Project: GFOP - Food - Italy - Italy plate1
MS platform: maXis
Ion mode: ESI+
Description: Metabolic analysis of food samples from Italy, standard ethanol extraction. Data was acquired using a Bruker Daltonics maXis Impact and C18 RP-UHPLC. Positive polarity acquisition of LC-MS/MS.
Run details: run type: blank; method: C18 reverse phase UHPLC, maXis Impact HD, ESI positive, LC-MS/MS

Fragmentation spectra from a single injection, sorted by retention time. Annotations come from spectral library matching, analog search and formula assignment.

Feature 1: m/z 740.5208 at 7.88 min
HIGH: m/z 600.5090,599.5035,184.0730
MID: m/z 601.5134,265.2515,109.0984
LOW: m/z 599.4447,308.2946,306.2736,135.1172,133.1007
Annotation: Composition C41H75NO8P+; not identified further. Class: Glycerophospholipids.
Annotated peaks: m/z 599.5035 C39H67O4+; m/z 599.4447 C34H64O6P+; m/z 308.2946 C20H38NO+; m/z 265.2515 C18H33O+; m/z 184.0730 C5H15NO4P+; m/z 135.1172 C10H15+; m/z 133.1007 C10H13+

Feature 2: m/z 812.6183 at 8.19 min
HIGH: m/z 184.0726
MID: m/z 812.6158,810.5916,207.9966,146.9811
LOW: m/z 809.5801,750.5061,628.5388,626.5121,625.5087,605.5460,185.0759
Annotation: Ion C46H87NO8P+, likely [M+H]+ of C46H86NO8P; structure open.
Annotated peaks: m/z 812.6158 precursor; m/z 184.0726 C5H15NO4P+

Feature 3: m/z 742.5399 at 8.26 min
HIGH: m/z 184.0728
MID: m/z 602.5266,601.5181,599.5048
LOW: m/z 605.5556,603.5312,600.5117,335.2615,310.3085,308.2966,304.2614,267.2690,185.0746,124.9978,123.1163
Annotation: Composition C41H77NO8P+; not identified further.
Annotated peaks: m/z 603.5312 C39H71O4+; m/z 602.5266 C35H73NO4P+; m/z 601.5181 C39H69O4+; m/z 600.5117 C35H71NO4P+; m/z 599.5048 C39H67O4+; m/z 184.0728 C5H15NO4P+

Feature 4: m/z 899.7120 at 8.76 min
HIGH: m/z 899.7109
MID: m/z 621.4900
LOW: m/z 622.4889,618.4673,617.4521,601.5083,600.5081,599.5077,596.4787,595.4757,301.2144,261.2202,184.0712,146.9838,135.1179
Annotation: Ion C57H96NaO6+, likely [M+Na]+ of C57H96O6; structure open. Class: Glycerolipids.
Annotated peaks: m/z 899.7109 precursor; m/z 621.4900 C41H65O4+; m/z 261.2202 C18H29O+

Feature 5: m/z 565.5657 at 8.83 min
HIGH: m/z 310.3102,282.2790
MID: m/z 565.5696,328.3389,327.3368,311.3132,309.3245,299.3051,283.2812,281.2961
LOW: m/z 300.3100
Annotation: Ion C36H73N2O2+, likely [M+H]+ of C36H72N2O2; structure open. Class: Fatty Acyls.
Chance of each structure for C36H72N2O2 [M+H]+: N-[2-(hexadecanoylamino)ethyl]octadecanamide, CCCCCCCCCCCCCCCCCC(=O)NCCNC(=O)CCCCCCCCCCCCCCC 0.59; something else 0.41
Annotated peaks: m/z 565.5696 precursor; m/z 327.3368 C20H43N2O+; m/z 310.3102 C20H40NO+; m/z 309.3245 C20H41N2+; m/z 299.3051 C18H39N2O+; m/z 282.2790 C18H36NO+; m/z 281.2961 C18H37N2+

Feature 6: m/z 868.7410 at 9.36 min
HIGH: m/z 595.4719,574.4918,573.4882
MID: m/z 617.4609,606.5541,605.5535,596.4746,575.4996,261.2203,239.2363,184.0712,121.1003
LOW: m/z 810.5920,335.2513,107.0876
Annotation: Composition C55H98NO6+; not identified further. Class: Glycerolipids.
Annotated peaks: m/z 605.5535 C42H71NO+•; m/z 595.4719 C39H63O4+; m/z 575.4996 C37H67O4+; m/z 573.4882 C37H65O4+; m/z 261.2203 C18H29O+; m/z 239.2363 C16H31O+; m/z 121.1003 C9H13+

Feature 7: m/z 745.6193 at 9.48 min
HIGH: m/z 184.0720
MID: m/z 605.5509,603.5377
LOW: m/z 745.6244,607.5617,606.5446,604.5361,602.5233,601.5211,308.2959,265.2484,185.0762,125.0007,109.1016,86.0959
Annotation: Level 3: SM 37:1;O2 | C42H85N2O6P | [M+H]+.
Annotated peaks: m/z 745.6244 precursor; m/z 184.0720 C5H15NO4P+

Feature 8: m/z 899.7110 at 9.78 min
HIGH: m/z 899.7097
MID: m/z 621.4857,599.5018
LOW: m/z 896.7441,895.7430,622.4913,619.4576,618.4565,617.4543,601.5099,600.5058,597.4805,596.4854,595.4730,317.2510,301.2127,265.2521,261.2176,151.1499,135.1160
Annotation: Ion C57H96NaO6+, likely [M+Na]+ of C57H96O6; structure open. Class: Glycerolipids.
Annotated peaks: m/z 899.7097 precursor; m/z 618.4565 C39H63NaO4+•; m/z 597.4805 C37H66NaO4+; m/z 595.4730 C39H63O4+; m/z 265.2521 C18H33O+; m/z 261.2176 C16H30NaO+; m/z 135.1160 C10H15+

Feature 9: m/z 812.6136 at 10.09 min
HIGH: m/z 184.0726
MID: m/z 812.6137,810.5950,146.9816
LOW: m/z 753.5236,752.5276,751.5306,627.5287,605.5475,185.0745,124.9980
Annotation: Ion C46H87NO8P+, likely [M+H]+ of C46H86NO8P; structure open. Class: Glycerophospholipids.
Annotated peaks: m/z 812.6137 precursor; m/z 627.5287 C41H71O4+; m/z 605.5475 C39H73O4+; m/z 184.0726 C5H15NO4P+

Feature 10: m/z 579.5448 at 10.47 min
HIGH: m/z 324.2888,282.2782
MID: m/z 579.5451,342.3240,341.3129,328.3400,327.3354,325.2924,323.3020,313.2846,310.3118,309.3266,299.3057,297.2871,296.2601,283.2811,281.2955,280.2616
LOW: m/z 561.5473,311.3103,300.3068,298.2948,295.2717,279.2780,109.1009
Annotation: Ion C36H71N2O3+, likely [M+H]+ of C36H70N2O3; structure open. Class: Fatty Acyls.
Chance of each structure for C36H70N2O3 [M+H]+: CCCCCCCCCCCCCCCC(=O)NCCN(C(C)=O)C(=O)CCCCCCCCCCCCCCC (in silico) 0.22; something else 0.78
Annotated peaks: m/z 579.5451 precursor; m/z 341.3129 C20H41N2O2+; m/z 327.3354 C20H43N2O+; m/z 324.2888 C20H38NO2+; m/z 323.3020 C20H39N2O+; m/z 313.2846 C18H37N2O2+; m/z 310.3118 C20H40NO+; m/z 309.3266 C20H41N2+; m/z 299.3057 C18H39N2O+; m/z 297.2871 C18H37N2O+; m/z 295.2717 C18H35N2O+; m/z 282.2782 C18H36NO+; m/z 281.2955 C18H37N2+; m/z 280.2616 C18H34NO+; m/z 279.2780 C18H35N2+; m/z 109.1009 C8H13+

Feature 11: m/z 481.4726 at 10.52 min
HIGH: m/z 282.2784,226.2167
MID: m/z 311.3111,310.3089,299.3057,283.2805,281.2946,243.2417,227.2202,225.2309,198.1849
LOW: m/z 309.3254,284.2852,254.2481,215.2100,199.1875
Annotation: Ion C30H61N2O2+, likely [M+H]+ of C30H60N2O2; structure open.
Chance of each structure for C30H60N2O2 [M+H]+: CCCCCCCCCCCCCCCC(=O)NCCNC(=O)CCCCCCCCCCC (in silico) 0.18; something else 0.82
Annotated peaks: m/z 310.3089 C20H40NO+; m/z 299.3057 C18H39N2O+; m/z 282.2784 C18H36NO+; m/z 281.2946 C18H37N2+; m/z 254.2481 C16H32NO+; m/z 243.2417 C14H31N2O+; m/z 226.2167 C14H28NO+; m/z 225.2309 C14H29N2+; m/z 215.2100 C12H27N2O+; m/z 198.1849 C12H24NO+

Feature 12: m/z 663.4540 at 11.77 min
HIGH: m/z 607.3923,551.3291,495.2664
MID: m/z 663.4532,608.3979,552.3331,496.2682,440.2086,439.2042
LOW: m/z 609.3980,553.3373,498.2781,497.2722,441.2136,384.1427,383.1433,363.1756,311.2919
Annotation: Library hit: Tris(2,4-di-tert-butylphenyl)phosphate; C42H63O4P; [M+H]+; C(C)(C)(C)c1cc(C(C)(C)C)ccc1OP(=O)(Oc1ccc(C(C)(C)C)cc1C(C)(C)C)Oc1ccc(C(C)(C)C)cc1C(C)(C)C. (Organic phosphoric acids and derivatives).
Annotated peaks: m/z 663.4532 precursor; m/z 607.3923 C38H56O4P+ (C4H8 lost); m/z 551.3291 C34H48O4P+; m/z 495.2664 C30H40O4P+; m/z 439.2042 C26H32O4P+

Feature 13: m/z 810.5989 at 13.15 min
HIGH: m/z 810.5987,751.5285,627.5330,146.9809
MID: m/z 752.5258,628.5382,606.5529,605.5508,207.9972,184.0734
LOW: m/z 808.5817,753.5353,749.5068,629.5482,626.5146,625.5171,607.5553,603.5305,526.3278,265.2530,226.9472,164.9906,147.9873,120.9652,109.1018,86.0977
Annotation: Composition C44H86NNaO8P+; not identified further. Class: Glycerophospholipids.
Annotated peaks: m/z 810.5987 precursor; m/z 207.9972 C3H8NNaO6P+; m/z 164.9906 C2H7NaO5P+; m/z 146.9809 C2H5NaO4P+
